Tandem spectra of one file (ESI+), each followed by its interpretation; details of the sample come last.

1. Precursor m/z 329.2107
Main peaks: [149.0962 [C10H13O+ (C11H16O2 lost)], 131.0856 [C10H11+ (C11H18O3 lost)], 107.0859 [C8H11+], 93.0704 [C7H9+], 213.1273 [C15H17O+ (C6H12O2 lost)], 297.1844 [C20H25O2+ (CH4O lost)], 161.0962 [C11H13O+ (C10H16O2 lost)], 119.0858 [C9H11+], 105.0702 [C8H9+], 79.0549 [C6H7+], 121.1013 [C9H13+], 91.0547 [C7H7+], 329.2112 [precursor], 173.0961 [C12H13O+ (C9H16O2 lost)]]
Interpretation: Ion formula C21H29O3+; adduct and structure open. Elutes at 10.5 min.

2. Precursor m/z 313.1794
Main peaks: [313.1785 [precursor], 133.1013 [C10H13+ (C10H12O3 lost)], 81.0705 [C6H9+], 95.0861 [C7H11+], 119.0859 [C9H11+ (C11H14O3 lost)], 145.1013 [C11H13+ (C9H12O3 lost)], 91.0548 [C7H7+], 105.0704 [C8H9+], 131.0856 [C10H11+ (C10H14O3 lost)], 121.1013 [C9H13+ (C11H12O3 lost)], 157.1013 [C12H13+ (C8H12O3 lost)], 107.0858 [C8H11+], 109.0651 [C7H9O+], 93.0704 [C7H9+]]
Interpretation: Ion formula C20H25O3+; adduct and structure open. Elutes at 10.1 min.

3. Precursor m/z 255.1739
Main peaks: [135.0805 [C9H11O+ (C9H12 lost)], 211.1480 [C16H19+ (C2H4O lost)], 255.1743 [precursor], 107.0859 [C8H11+ (C10H12O lost)], 109.0651 [C7H9O+ (C11H14 lost)], 117.0701 [C9H9+ (C9H14O lost)]]
Other peaks: [196.1246, 173.1324 [C13H17+ (C5H6O lost)], 197.1325 [C15H17+ (C3H6O lost)], 93.0704 [C7H9+ (C11H14O lost)], 213.1638 [C16H21+ (C2H2O lost)], 91.0547 [C7H7+ (C11H16O lost)], 79.0548 [C6H7+ (C12H16O lost)], 171.1168 [C13H15+ (C5H8O lost)]]
Interpretation: Ion formula C18H23O+; adduct and structure open. Elutes at 10.6 min.

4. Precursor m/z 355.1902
Main peaks: [355.1891 [precursor], 95.0861 [C7H11+], 81.0705 [C6H9+], 93.0704 [C7H9+], 91.0547 [C7H7+], 105.0703 [C8H9+], 337.1807 [C22H25O3+ (H2O lost)], 109.0652 [C7H9O+], 131.0856 [C10H11+], 79.0549 [C6H7+], 107.0859 [C8H11+], 109.1014 [C8H13+], 147.0805 [C10H11O+], 119.0858 [C9H11+]]
Interpretation: Ion formula C22H27O4+; adduct and structure open. Elutes at 10.1 min.

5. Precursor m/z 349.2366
Main peaks: [257.1895 [C18H25O+ (C3H8O3 lost)], 215.1793 [C16H23+ (C5H10O4 lost)], 349.2356 [precursor], 133.1013 [C10H13+], 119.0857 [C9H11+], 239.1796 [C18H23+ (C3H10O4 lost)], 145.1012 [C11H13+], 131.0855 [C10H11+], 229.1950 [C17H25+ (C4H8O4 lost)], 173.1324 [C13H17+ (C8H16O4 lost)], 93.0703 [C7H9+], 105.0702 [C8H9+], 91.0547 [C7H7+], 109.1015 [C8H13+]]
Interpretation: Ion formula C21H33O4+; adduct and structure open. Elutes at 10.3 min.

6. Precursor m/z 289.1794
Main peaks: [289.1796 [precursor], 201.1274 [C14H17O+ (C4H8O2 lost)], 173.0961 [C12H13O+ (C6H12O2 lost)], 243.1379 [C16H19O2+ (C2H6O lost)], 271.1693 [C18H23O2+ (H2O lost)], 145.1013 [C11H13+ (C7H12O3 lost)], 119.0857 [C9H11+ (C9H14O3 lost)], 215.1430 [C15H19O+ (C3H6O2 lost)], 131.0857 [C10H11+ (C8H14O3 lost)], 187.1117 [C13H15O+ (C5H10O2 lost)], 105.0702 [C8H9+ (C10H16O3 lost)], 159.0807 [C11H11O+ (C7H14O2 lost)], 93.0704 [C7H9+ (C11H16O3 lost)], 91.0548 [C7H7+ (C11H18O3 lost)]]
Interpretation: Ion formula C18H25O3+; adduct and structure open. Elutes at 10.1 min.

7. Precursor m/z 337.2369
Main peaks: [263.2004 [C17H27O2+ (C3H6O2 lost)], 319.2269 [C20H31O3+ (H2O lost)], 165.0910 [C10H13O2+ (C10H20O2 lost)]]
Other peaks: [135.1168 [C10H15+], 337.2403 [precursor], 109.1015 [C8H13+], 177.1274 [C12H17O+ (C8H16O3 lost)], 109.0652 [C7H9O+], 151.1117 [C10H15O+ (C10H18O3 lost)], 95.0860 [C7H11+], 107.0859 [C8H11+], 93.0704 [C7H9+], 121.1013 [C9H13+], 81.0705 [C6H9+]]
Interpretation: Ion formula C20H33O4+; adduct and structure open. Elutes at 10.6 min.

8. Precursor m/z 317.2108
Main peaks: [317.2107 [precursor], 299.2003 [C20H27O2+ (H2O lost)], 119.0857 [C9H11+ (C11H18O3 lost)], 133.1013 [C10H13+ (C10H16O3 lost)], 91.0547 [C7H7+], 105.0702 [C8H9+], 93.0703 [C7H9+], 81.0704 [C6H9+], 161.0962 [C11H13O+ (C9H16O2 lost)], 131.0856 [C10H11+ (C10H18O3 lost)], 95.0859 [C7H11+], 107.0858 [C8H11+], 117.0703 [C9H9+], 145.1013 [C11H13+ (C9H16O3 lost)]]
Interpretation: Ion formula C20H29O3+; adduct and structure open. Elutes at 10.6 min.

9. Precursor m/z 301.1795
Main peaks: [173.0961 [C12H13O+ (C7H12O2 lost)], 93.0703 [C7H9+], 117.0701 [C9H9+ (C10H16O3 lost)], 121.0650 [C8H9O+ (C11H16O2 lost)], 79.0549 [C6H7+], 301.1797 [precursor], 145.1012 [C11H13+ (C8H12O3 lost)], 105.0703 [C8H9+ (C11H16O3 lost)], 131.0857 [C10H11+ (C9H14O3 lost)], 107.0495 [C7H7O+ (C12H18O2 lost)], 81.0704 [C6H9+], 269.1534 [C18H21O2+ (CH4O lost)], 91.0547 [C7H7+], 119.0859 [C9H11+ (C10H14O3 lost)]]
Interpretation: Ion formula C19H25O3+; adduct and structure open. Elutes at 10.2 min.

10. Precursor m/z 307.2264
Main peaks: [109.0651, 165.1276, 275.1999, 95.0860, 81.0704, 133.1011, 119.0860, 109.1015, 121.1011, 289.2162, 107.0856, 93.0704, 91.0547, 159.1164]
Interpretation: Unknown. Elutes at 10.7 min.

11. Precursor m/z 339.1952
Main peaks: [339.1948 [precursor], 105.0702 [C8H9+], 91.0547 [C7H7+], 81.0704 [C6H9+], 131.0856 [C10H11+], 93.0705 [C7H9+], 133.1014 [C10H13+], 119.0858 [C9H11+], 107.0860 [C8H11+], 95.0860 [C7H11+], 109.1015 [C8H13+], 117.0700 [C9H9+], 79.0549 [C6H7+], 143.0856 [C11H11+ (C11H16O3 lost)]]
Interpretation: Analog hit: Gestoden | C#CC1(O)C=CC2C3CC=C4CC(=O)CCC4C3CCC21CC | [M+H]+ | delta +27.9949 | +CO. Likely C22H26O3, observed as [M+H]+. The link is tentative. Elutes at 10.1 min.

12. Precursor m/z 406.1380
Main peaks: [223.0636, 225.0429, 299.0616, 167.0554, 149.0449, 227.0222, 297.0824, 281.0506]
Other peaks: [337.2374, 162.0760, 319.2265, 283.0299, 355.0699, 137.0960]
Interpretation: Not annotated. Elutes at 10.5 min.

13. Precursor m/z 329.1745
Main peaks: [149.0598 [C9H9O2+ (C11H16O2 lost)], 329.1739 [precursor], 311.1639 [C20H23O3+ (H2O lost)], 81.0705 [C6H9+], 91.0548 [C7H7+], 93.0703 [C7H9+], 95.0860 [C7H11+], 109.0653 [C7H9O+], 105.0703 [C8H9+], 119.0859 [C9H11+], 145.1012 [C11H13+ (C9H12O4 lost)], 79.0548 [C6H7+], 135.0808 [C9H11O+ (C11H14O3 lost)], 117.0703 [C9H9+]]
Interpretation: Ion formula C20H25O4+; adduct and structure open. Elutes at 10.1 min.

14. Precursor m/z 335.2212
Main peaks: [261.1848 [C17H25O2+ (C3H6O2 lost)], 317.2117 [C20H29O3+ (H2O lost)], 163.0753 [C10H11O2+ (C10H20O2 lost)]]
Other peaks: [335.2222 [precursor], 135.1169 [C10H15+], 317.2479, 135.0805, 109.0651, 107.0859, 175.1118, 165.0911, 191.1429, 149.0960, 133.1012]
Interpretation: Ion formula C20H31O4+; adduct and structure open. Elutes at 10.6 min.

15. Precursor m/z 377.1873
Main peaks: [119.0858 [C9H11+], 133.1013 [C10H13+], 105.0703 [C8H9+], 91.0548 [C7H7+], 93.0704 [C7H9+], 131.0857 [C10H11+], 161.0962 [C11H13O+], 140.0376, 157.1013 [C12H13+], 175.1119 [C12H15O+], 143.0858 [C11H11+], 129.0701 [C10H9+], 81.0705 [C6H9+], 79.0549 [C6H7+]]
Interpretation: The ion is best explained as C22H30ClO3+. Elutes at 10.2 min.

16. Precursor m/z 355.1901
Main peaks: [149.0597 [C9H9O2+], 355.1899 [precursor], 109.0651 [C7H9O+], 93.0704 [C7H9+], 309.2419, 107.0497 [C7H7O+], 135.0804 [C9H11O+], 91.0545 [C7H7+], 105.0703 [C8H9+], 131.0857 [C10H11+], 119.0857 [C9H11+], 81.0705 [C6H9+], 147.0804 [C10H11O+], 107.0859 [C8H11+]]
Interpretation: Ion formula C22H27O4+; adduct and structure open. Elutes at 10.2 min.

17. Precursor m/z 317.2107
Main peaks: [257.1534 [C17H21O2+ (C3H8O lost)], 135.0441 [C8H7O2+ (C12H22O lost)], 317.2100 [precursor]]
Other peaks: [299.2004 [C20H27O2+ (H2O lost)], 91.0547 [C7H7+], 93.0704 [C7H9+], 131.0857 [C10H11+ (C10H18O3 lost)], 119.0858 [C9H11+ (C11H18O3 lost)], 107.0858 [C8H11+], 81.0704 [C6H9+], 79.0548 [C6H7+], 105.0703 [C8H9+], 177.0909 [C11H13O2+ (C9H16O lost)], 109.0651 [C7H9O+]]
Interpretation: Likely formula C20H28O3 ([M+H]+, ion C20H29O3+). Elutes at 10.3 min.

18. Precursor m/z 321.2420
Main peaks: [151.1118 [C10H15O+ (C10H18O2 lost)], 321.2418 [precursor], 219.1379 [C14H19O2+ (C6H14O lost)], 303.2312 [C20H31O2+ (H2O lost)]]
Other peaks: [109.1016 [C8H13+], 81.0705 [C6H9+], 109.0651 [C7H9O+], 95.0860 [C7H11+], 107.0858, 165.1276, 303.1954, 121.1013, 149.1325, 133.1012]
Interpretation: Ion formula C20H33O3+; adduct and structure open. Elutes at 10.2 min.

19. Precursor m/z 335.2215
Main peaks: [261.1850 [C17H25O2+ (C3H6O2 lost)], 317.2115 [C20H29O3+ (H2O lost)], 191.1432 [C13H19O+ (C7H12O3 lost)], 335.2212 [precursor], 163.0753 [C10H11O2+ (C10H20O2 lost)], 81.0705 [C6H9+], 135.1166 [C10H15+], 119.0857 [C9H11+], 135.0804 [C9H11O+], 175.1119 [C12H15O+ (C8H16O3 lost)], 107.0858 [C8H11+], 109.1014 [C8H13+], 121.1013 [C9H13+]]
Other peaks: [123.0808 [C8H11O+]]
Interpretation: Ion formula C20H31O4+; adduct and structure open. Elutes at 10.7 min.

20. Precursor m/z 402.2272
Main peaks: [344.1857 [C20H26NO4+ (C3H6O lost)], 251.1430 [C18H19O+ (C5H13NO4 lost)], 91.0548 [C7H7+], 268.1695 [C18H22NO+ (C5H10O4 lost)], 326.1751 [C20H24NO3+ (C3H8O2 lost)], 223.1481 [C17H19+ (C6H13NO5 lost)], 95.0861 [C7H11+], 286.1801 [C18H24NO2+ (C5H8O3 lost)], 141.0699 [C11H9+], 155.0856 [C12H11+], 93.0704 [C7H9+], 117.0702 [C9H9+], 233.1327]
Other peaks: [158.0964 [C11H12N+]]
Interpretation: Ion formula C23H32NO5+; adduct and structure open. Elutes at 10.2 min.

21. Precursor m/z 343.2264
Main peaks: [149.0598 [C9H9O2+ (C13H22O lost)], 343.2260 [precursor], 163.0754 [C10H11O2+ (C12H20O lost)], 105.0339 [C7H5O+], 93.0704 [C7H9+], 91.0548 [C7H7+], 131.0857 [C10H11+], 81.0704 [C6H9+], 109.0652 [C7H9O+], 95.0859 [C7H11+], 105.0703 [C8H9+], 79.0548 [C6H7+], 311.1652, 117.0701 [C9H9+]]
Interpretation: Ion formula C22H31O3+; adduct and structure open. Elutes at 10.6 min.

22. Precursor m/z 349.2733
Main peaks: [331.2629 [C22H35O2+ (H2O lost)], 303.2680 [C21H35O+ (CH2O2 lost)], 163.1117 [C11H15O+ (C11H22O2 lost)], 147.1168 [C11H15+]]
Other peaks: [135.1169 [C10H15+], 161.1324 [C12H17+ (C10H20O3 lost)], 149.0961 [C10H13O+], 133.1012 [C10H13+], 119.0857 [C9H11+], 121.1014 [C9H13+], 151.1118 [C10H15O+ (C12H22O2 lost)], 107.0859 [C8H11+], 81.0705 [C6H9+], 175.1481 [C13H19+ (C9H18O3 lost)]]
Interpretation: Ion formula C22H37O3+; adduct and structure open. Elutes at 10.7 min.
Structure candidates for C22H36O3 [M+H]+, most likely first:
CC=Cc1oc(CCCCCCCCCCCCC(=O)O)c(C)c1C (in silico): 0.06
CCCC=Cc1oc(CCCCCCCCCCC(=O)O)c(C)c1C: 0.06
other: 0.88

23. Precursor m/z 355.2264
Main peaks: [133.1012 [C10H13+], 175.1117 [C12H15O+ (C11H16O2 lost)], 105.0702 [C8H9+], 147.1168 [C11H15+], 119.0858 [C9H11+], 91.0544 [C7H7+], 129.0700 [C10H9+], 131.0857 [C10H11+], 157.1012 [C12H13+ (C11H18O3 lost)], 93.0704 [C7H9+], 161.0960 [C11H13O+ (C12H18O2 lost)], 207.1171 [C16H15+ (C7H16O3 lost)], 79.0548 [C6H7+], 145.1011 [C11H13+]]
Interpretation: Ion formula C23H31O3+; adduct and structure open. Elutes at 10.6 min.

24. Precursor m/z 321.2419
Main peaks: [303.2317 [C20H31O2+ (H2O lost)], 275.2369 [C19H31O+ (CH2O2 lost)], 163.1117 [C11H15O+ (C9H18O2 lost)], 135.1169 [C10H15+ (C10H18O3 lost)]]
Other peaks: [321.2403 [precursor], 151.1117 [C10H15O+ (C10H18O2 lost)], 147.1168 [C11H15+ (C9H18O3 lost)], 109.1015 [C8H13+], 121.1014 [C9H13+], 133.1012 [C10H13+ (C10H20O3 lost)], 107.0859 [C8H11+], 149.0962 [C10H13O+ (C10H20O2 lost)], 175.1483 [C13H19+ (C7H14O3 lost)], 119.0857]
Interpretation: Likely formula C20H32O3 ([M+H]+, ion C20H33O3+). Elutes at 10.4 min.
Structure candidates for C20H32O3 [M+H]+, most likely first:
12,15-Epoxy-13,14-dimethyloctadeca-12,14,16-trienoic acid, CC=Cc1oc(CCCCCCCCCCC(=O)O)c(C)c1C: 0.35
6-Oxocativic acid, CC1=CC(=O)C2C(C)(C)CCCC2(C)C1CCC(C)CC(=O)O: 0.06
other: 0.59

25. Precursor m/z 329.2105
Main peaks: [329.2105 [precursor], 95.0860 [C7H11+], 93.0704 [C7H9+], 119.0858 [C9H11+], 105.0703 [C8H9+], 131.0858 [C10H11+ (C11H18O3 lost)], 145.1014 [C11H13+ (C10H16O3 lost)], 81.0705 [C6H9+], 91.0549 [C7H7+], 107.0859 [C8H11+], 79.0548 [C6H7+], 121.1014 [C9H13+], 109.1016 [C8H13+], 129.0701 [C10H9+]]
Interpretation: Ion formula C21H29O3+; adduct and structure open. Elutes at 10.4 min.

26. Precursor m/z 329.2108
Main peaks: [329.2105 [precursor], 297.1842 [C20H25O2+ (CH4O lost)], 131.0855 [C10H11+ (C11H18O3 lost)], 149.0962 [C10H13O+ (C11H16O2 lost)], 105.0702 [C8H9+], 213.1271 [C15H17O+ (C6H12O2 lost)], 143.0856 [C11H11+ (C10H18O3 lost)], 91.0547 [C7H7+], 93.0704 [C7H9+], 81.0704 [C6H9+], 129.0700 [C10H9+], 79.0548 [C6H7+], 119.0857 [C9H11+], 107.0860 [C8H11+]]
Interpretation: Ion formula C21H29O3+; adduct and structure open. Elutes at 10.6 min.

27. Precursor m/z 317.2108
Main peaks: [299.2003 [C20H27O2+ (H2O lost)], 317.2106 [precursor], 133.1011 [C10H13+ (C10H16O3 lost)], 81.0706 [C6H9+], 145.1013 [C11H13+ (C9H16O3 lost)], 257.1541 [C17H21O2+ (C3H8O lost)], 121.1012 [C9H13+ (C11H16O3 lost)], 95.0861 [C7H11+], 107.0859 [C8H11+], 109.1014 [C8H13+], 105.0703 [C8H9+], 91.0546 [C7H7+], 119.0857 [C9H11+ (C11H18O3 lost)], 93.0704 [C7H9+]]
Interpretation: Ion formula C20H29O3+; adduct and structure open. Elutes at 10.5 min.

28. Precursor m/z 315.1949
Main peaks: [315.1948 [precursor], 95.0496 [C6H7O+], 131.0856 [C10H11+ (C10H16O3 lost)], 109.1015 [C8H13+], 149.0961 [C10H13O+ (C10H14O2 lost)], 105.0702 [C8H9+], 93.0704 [C7H9+], 119.0858 [C9H11+ (C11H16O3 lost)], 107.0859 [C8H11+], 177.0911 [C11H13O2+ (C9H14O lost)], 133.1012 [C10H13+ (C10H14O3 lost)], 117.0701 [C9H9+ (C11H18O3 lost)], 91.0548 [C7H7+], 79.0550 [C6H7+]]
Interpretation: Ion formula C20H27O3+; adduct and structure open. Elutes at 10.4 min.

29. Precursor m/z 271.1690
Main peaks: [271.1698 [precursor], 149.0598 [C9H9O2+ (C9H14 lost)]]
Other peaks: [133.1013 [C10H13+ (C8H10O2 lost)], 215.1425 [C15H19O+ (C3H4O lost)], 229.1586 [C16H21O+ (C2H2O lost)], 215.1065 [C14H15O2+ (C4H8 lost)], 159.1168 [C12H15+ (C6H8O2 lost)], 109.0651 [C7H9O+ (C11H14O lost)], 173.0961 [C12H13O+ (C6H10O lost)], 213.1277 [C15H17O+ (C3H6O lost)], 149.0959 [C10H13O+ (C8H10O lost)], 121.1016 [C9H13+ (C9H10O2 lost)], 119.0855 [C9H11+ (C9H12O2 lost)], 121.0649 [C8H9O+ (C10H14O lost)]]
Interpretation: Ion formula C18H23O2+; adduct and structure open. Elutes at 10.7 min.

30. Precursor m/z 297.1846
Main peaks: [297.1852 [precursor], 95.0860 [C7H11+], 279.2323, 81.0705 [C6H9+], 93.0704 [C7H9+], 109.1016 [C8H13+ (C12H12O2 lost)], 119.0859 [C9H11+ (C11H14O2 lost)], 133.1013 [C10H13+ (C10H12O2 lost)], 107.0859 [C8H11+ (C12H14O2 lost)], 279.1747 [C20H23O+ (H2O lost)], 105.0702 [C8H9+ (C12H16O2 lost)], 121.1014 [C9H13+ (C11H12O2 lost)], 91.0545 [C7H7+], 145.1015 [C11H13+ (C9H12O2 lost)]]
Interpretation: Ion formula C20H25O2+; adduct and structure open. Elutes at 10.1 min.

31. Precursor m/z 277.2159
Main peaks: [277.2159 [precursor], 93.0704 [C7H9+ (C11H20O2 lost)], 121.1014 [C9H13+ (C9H16O2 lost)], 81.0705 [C6H9+ (C12H20O2 lost)], 135.1167 [C10H15+ (C8H14O2 lost)], 107.0859 [C8H11+ (C10H18O2 lost)], 149.1325 [C11H17+ (C7H12O2 lost)], 95.0860 [C7H11+ (C11H18O2 lost)], 119.0859 [C9H11+ (C9H18O2 lost)], 147.1168 [C11H15+ (C7H14O2 lost)], 109.1015 [C8H13+ (C10H16O2 lost)], 79.0548 [C6H7+ (C12H22O2 lost)], 163.1481 [C12H19+ (C6H10O2 lost)], 133.1013 [C10H13+ (C8H16O2 lost)]]
Interpretation: Ion formula C18H29O2+; adduct and structure open. Elutes at 10.7 min.

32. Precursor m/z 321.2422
Main peaks: [303.2317 [C20H31O2+ (H2O lost)], 275.2368 [C19H31O+ (CH2O2 lost)], 321.2411 [precursor], 163.1117 [C11H15O+ (C9H18O2 lost)], 81.0705 [C6H9+], 135.1169 [C10H15+ (C10H18O3 lost)], 109.1015 [C8H13+], 105.0702 [C8H9+], 119.0857 [C9H11+], 147.1169 [C11H15+ (C9H18O3 lost)]]
Other peaks: [151.1117 [C10H15O+ (C10H18O2 lost)], 133.1013 [C10H13+ (C10H20O3 lost)], 95.0861 [C7H11+], 107.0858 [C8H11+]]
Interpretation: Likely formula C20H32O3 ([M+H]+, ion C20H33O3+). Elutes at 10.5 min.
Structure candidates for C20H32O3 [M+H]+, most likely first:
12,15-Epoxy-13,14-dimethyloctadeca-12,14,16-trienoic acid, CC=Cc1oc(CCCCCCCCCCC(=O)O)c(C)c1C: 0.35
6-Oxocativic acid, CC1=CC(=O)C2C(C)(C)CCCC2(C)C1CCC(C)CC(=O)O: 0.06
other: 0.59

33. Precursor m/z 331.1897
Main peaks: [271.1691 [C18H23O2+ (C2H4O2 lost)], 149.0598 [C9H9O2+ (C11H18O2 lost)], 331.1894 [precursor], 191.1066 [C12H15O2+ (C8H12O2 lost)]]
Other peaks: [76.0400, 121.1013 [C9H13+], 177.0910 [C11H13O2+ (C9H14O2 lost)], 81.0705 [C6H9+], 149.0960 [C10H13O+ (C10H14O3 lost)], 107.0860 [C8H11+], 95.0860 [C7H11+], 109.0651 [C7H9O+], 191.1431 [C13H19O+ (C7H8O3 lost)], 119.0857 [C9H11+]]
Interpretation: Ion formula C20H27O4+; adduct and structure open. Elutes at 10.3 min.

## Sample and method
Source given for the study: environmental samples
Mass spectrometer: Q Exactive
Material: seawater dissolved organic matter
Method: IODA acquisition, positive mode
Study: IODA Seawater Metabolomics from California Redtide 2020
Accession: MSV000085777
